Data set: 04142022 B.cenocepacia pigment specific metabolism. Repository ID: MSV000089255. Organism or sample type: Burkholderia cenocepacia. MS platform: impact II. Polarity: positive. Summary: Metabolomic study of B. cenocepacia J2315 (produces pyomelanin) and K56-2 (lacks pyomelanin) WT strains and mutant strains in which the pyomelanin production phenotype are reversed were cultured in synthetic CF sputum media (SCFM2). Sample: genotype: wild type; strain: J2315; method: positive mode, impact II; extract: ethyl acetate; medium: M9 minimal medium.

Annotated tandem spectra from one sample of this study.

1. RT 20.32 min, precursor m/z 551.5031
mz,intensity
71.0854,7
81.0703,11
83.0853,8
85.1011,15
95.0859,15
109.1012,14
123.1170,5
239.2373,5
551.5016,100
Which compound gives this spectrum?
Ion formula C35H67O4+; adduct and structure open. Likely class: Glycerolipids. (p = 1.00).
Annotated peaks: 71.0854 C5H11+; 81.0703 C6H9+; 83.0853 C6H11+; 85.1011 C6H13+; 95.0859 C7H11+; 109.1012 C8H13+; 123.1170 C9H15+; 239.2373 C16H31O+; 551.5016 precursor

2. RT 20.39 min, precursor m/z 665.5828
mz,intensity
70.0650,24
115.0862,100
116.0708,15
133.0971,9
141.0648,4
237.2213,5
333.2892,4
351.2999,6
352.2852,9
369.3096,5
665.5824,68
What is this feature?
C40H77N2O5+; most likely C40H76N2O5 as [M+H]+. No structure assigned. (p = 0.98).
Candidates for C40H76N2O5 [M+H]+, with the chance of each: CCCCCCCCCCCCCC(CC(=O)NC(CCCN)C(=O)O)OC(=O)CCCCCCCCCC1CC1CCCCCC (0.47); CCCCCCCCCC=CCCCCCCCC(=O)OC(CCCCCCCC)CCCCCCC(=O)NC(CCCN)C(=O)O (0.12); CCCCCCC=CCCCCCCCC(=O)OC(CCCCCCCCCC)CCCCCCCC(=O)NC(CCCN)C(=O)O (0.03); other (0.38)
Annotated peaks: 70.0650 C4H8N+; 115.0862 C5H11N2O+; 116.0708 C5H10NO2+; 133.0971 C5H13N2O2+; 237.2213 C16H29O+; 333.2892 C21H37N2O+; 351.2999 C21H39N2O2+; 352.2852 C21H38NO3+; 369.3096 C21H41N2O3+; 665.5824 precursor

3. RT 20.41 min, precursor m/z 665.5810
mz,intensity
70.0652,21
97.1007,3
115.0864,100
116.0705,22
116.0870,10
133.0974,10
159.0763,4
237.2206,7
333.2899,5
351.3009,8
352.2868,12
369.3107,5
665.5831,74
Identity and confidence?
C40H77N2O5+; most likely C40H76N2O5 as [M+H]+. No structure assigned. Likely class: Carboxylic acids and derivatives. (p = 0.98).
Candidates for C40H76N2O5 [M+H]+, with the chance of each: CCCCCCCCCCCCCC(CC(=O)NC(CCCN)C(=O)O)OC(=O)CCCCCCCCCC1CC1CCCCCC (0.47); CCCCCCCCCC=CCCCCCCCC(=O)OC(CCCCCCCC)CCCCCCC(=O)NC(CCCN)C(=O)O (0.12); CCCCCCC=CCCCCCCCC(=O)OC(CCCCCCCCCC)CCCCCCCC(=O)NC(CCCN)C(=O)O (0.03); other (0.38)
Annotated peaks: 70.0652 C4H8N+; 115.0864 C5H11N2O+; 116.0705 C5H10NO2+; 133.0974 C5H13N2O2+; 159.0763 C6H11N2O3+; 237.2206 C16H29O+; 333.2899 C21H37N2O+; 351.3009 C21H39N2O2+; 352.2868 C24H36N2+•; 369.3107 C21H41N2O3+; 665.5831 precursor

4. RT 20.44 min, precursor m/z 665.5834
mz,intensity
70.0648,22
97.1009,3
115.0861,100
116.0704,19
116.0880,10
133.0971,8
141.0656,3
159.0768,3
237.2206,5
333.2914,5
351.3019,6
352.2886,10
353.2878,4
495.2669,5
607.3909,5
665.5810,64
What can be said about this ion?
C40H77N2O5+; most likely C40H76N2O5 as [M+H]+. No structure assigned. Likely class: Carboxylic acids and derivatives. (p = 0.98).
Candidates for C40H76N2O5 [M+H]+, with the chance of each: CCCCCCCCCCCCCC(CC(=O)NC(CCCN)C(=O)O)OC(=O)CCCCCCCCCC1CC1CCCCCC (0.47); CCCCCCCCCC=CCCCCCCCC(=O)OC(CCCCCCCC)CCCCCCC(=O)NC(CCCN)C(=O)O (0.12); CCCCCCC=CCCCCCCCC(=O)OC(CCCCCCCCCC)CCCCCCCC(=O)NC(CCCN)C(=O)O (0.03); other (0.38)
Annotated peaks: 70.0648 C4H8N+; 115.0861 C5H11N2O+; 116.0704 C5H10NO2+; 133.0971 C5H13N2O2+; 237.2206 C16H29O+; 665.5810 precursor

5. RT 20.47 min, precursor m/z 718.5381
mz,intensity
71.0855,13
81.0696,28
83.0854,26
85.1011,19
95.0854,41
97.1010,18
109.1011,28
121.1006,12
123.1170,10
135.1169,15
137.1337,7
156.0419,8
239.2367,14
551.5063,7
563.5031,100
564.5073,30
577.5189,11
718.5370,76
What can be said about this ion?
Ion formula C39H77NO8P+; adduct and structure open. (p = 0.99).
Annotated peaks: 71.0855 C5H11+; 81.0696 C6H9+; 83.0854 C6H11+; 85.1011 C6H13+; 95.0854 C7H11+; 97.1010 C7H13+; 109.1011 C8H13+; 121.1006 C9H13+; 123.1170 C9H15+; 135.1169 C10H15+; 156.0419 C3H11NO4P+; 239.2367 C16H31O+; 563.5031 C36H67O4+; 577.5189 C37H69O4+; 718.5370 precursor

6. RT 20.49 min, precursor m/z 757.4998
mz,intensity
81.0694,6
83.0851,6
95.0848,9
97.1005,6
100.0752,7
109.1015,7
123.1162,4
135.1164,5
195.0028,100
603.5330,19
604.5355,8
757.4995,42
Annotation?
C39H75NaO10P+; most likely C39H75O10P as [M+Na]+. No structure assigned. Likely class: Glycerophospholipids. (p = 0.94).
Annotated peaks: 81.0694 C6H9+; 83.0851 C6H11+; 95.0848 C7H11+; 97.1005 C7H13+; 109.1015 C8H13+; 123.1162 C9H15+; 135.1164 C10H15+; 195.0028 C3H9NaO6P+; 603.5330 C37H72NaO4+; 757.4995 precursor

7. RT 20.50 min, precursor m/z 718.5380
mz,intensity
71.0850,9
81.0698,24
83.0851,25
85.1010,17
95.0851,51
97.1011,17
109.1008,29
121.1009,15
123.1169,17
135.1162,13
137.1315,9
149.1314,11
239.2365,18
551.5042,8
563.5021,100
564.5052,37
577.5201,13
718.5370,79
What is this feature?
Ion formula C39H77NO8P+; adduct and structure open. Likely class: Glycerophospholipids. (p = 0.99).
Annotated peaks: 71.0850 C5H11+; 81.0698 C6H9+; 83.0851 C6H11+; 85.1010 C6H13+; 95.0851 C7H11+; 97.1011 C7H13+; 109.1008 C8H13+; 121.1009 C9H13+; 123.1169 C9H15+; 135.1162 C10H15+; 137.1315 C10H17+; 149.1314 C11H17+; 239.2365 C16H31O+; 563.5021 C36H67O4+; 577.5201 C37H69O4+; 718.5370 precursor

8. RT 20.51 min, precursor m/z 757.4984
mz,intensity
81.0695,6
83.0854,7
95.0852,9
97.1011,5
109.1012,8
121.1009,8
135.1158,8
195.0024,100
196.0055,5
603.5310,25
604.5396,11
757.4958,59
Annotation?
C39H75NaO10P+; most likely C39H75O10P as [M+Na]+. No structure assigned. Likely class: Glycerophospholipids. (p = 0.94).
Annotated peaks: 81.0695 C6H9+; 83.0854 C6H11+; 95.0852 C7H11+; 97.1011 C7H13+; 109.1012 C8H13+; 121.1009 C9H13+; 135.1158 C10H15+; 195.0024 C3H9NaO6P+; 603.5310 C37H72NaO4+; 757.4958 precursor

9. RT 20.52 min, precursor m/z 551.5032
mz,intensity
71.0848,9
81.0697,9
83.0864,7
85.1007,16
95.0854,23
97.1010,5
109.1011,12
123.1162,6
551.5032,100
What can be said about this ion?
Ion formula C35H67O4+; adduct and structure open. Likely class: Glycerolipids. (p = 1.00).
Annotated peaks: 71.0848 C5H11+; 81.0697 C6H9+; 85.1007 C6H13+; 95.0854 C7H11+; 97.1010 C7H13+; 109.1011 C8H13+; 123.1162 C9H15+; 551.5032 precursor

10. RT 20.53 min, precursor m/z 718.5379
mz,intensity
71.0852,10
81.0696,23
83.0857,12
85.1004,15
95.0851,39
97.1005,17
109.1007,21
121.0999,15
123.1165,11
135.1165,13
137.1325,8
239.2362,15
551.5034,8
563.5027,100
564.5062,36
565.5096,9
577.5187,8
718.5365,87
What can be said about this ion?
Ion formula C39H77NO8P+; adduct and structure open. Likely class: Glycerophospholipids. (p = 0.99).
Annotated peaks: 71.0852 C5H11+; 81.0696 C6H9+; 83.0857 C6H11+; 85.1004 C6H13+; 95.0851 C7H11+; 97.1005 C7H13+; 109.1007 C8H13+; 121.0999 C9H13+; 123.1165 C9H15+; 135.1165 C10H15+; 137.1325 C10H17+; 239.2362 C16H31O+; 551.5034 C35H67O4+; 563.5027 C36H67O4+; 577.5187 C37H69O4+; 718.5365 precursor

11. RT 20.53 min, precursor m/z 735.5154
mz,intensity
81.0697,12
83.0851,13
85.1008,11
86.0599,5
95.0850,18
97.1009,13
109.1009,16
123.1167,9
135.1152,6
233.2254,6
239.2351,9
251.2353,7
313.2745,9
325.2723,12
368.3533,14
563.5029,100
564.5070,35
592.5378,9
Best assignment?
C39H76O10P+; most likely C39H75O10P as [M+H]+. No structure assigned. (p = 0.98).
Annotated peaks: 81.0697 C6H9+; 83.0851 C6H11+; 85.1008 C6H13+; 95.0850 C7H11+; 97.1009 C7H13+; 109.1009 C8H13+; 123.1167 C9H15+; 233.2254 C17H29+; 239.2351 C16H31O+; 251.2353 C17H31O+; 313.2745 C19H37O3+; 325.2723 C20H37O3+; 563.5029 C36H67O4+

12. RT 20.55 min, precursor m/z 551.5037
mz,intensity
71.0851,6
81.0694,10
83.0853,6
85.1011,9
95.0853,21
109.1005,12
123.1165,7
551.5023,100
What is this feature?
Lipid DG 32:0 (C35H68O5, [M+H-H2O]+), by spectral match. Sum composition; the individual chains are not resolved. Compound class: diacylglycerol.
Annotated peaks: 71.0851 C5H11+; 81.0694 C6H9+; 83.0853 C6H11+; 85.1011 C6H13+; 95.0853 C7H11+; 109.1005 C8H13+; 123.1165 C9H15+; 551.5023 precursor
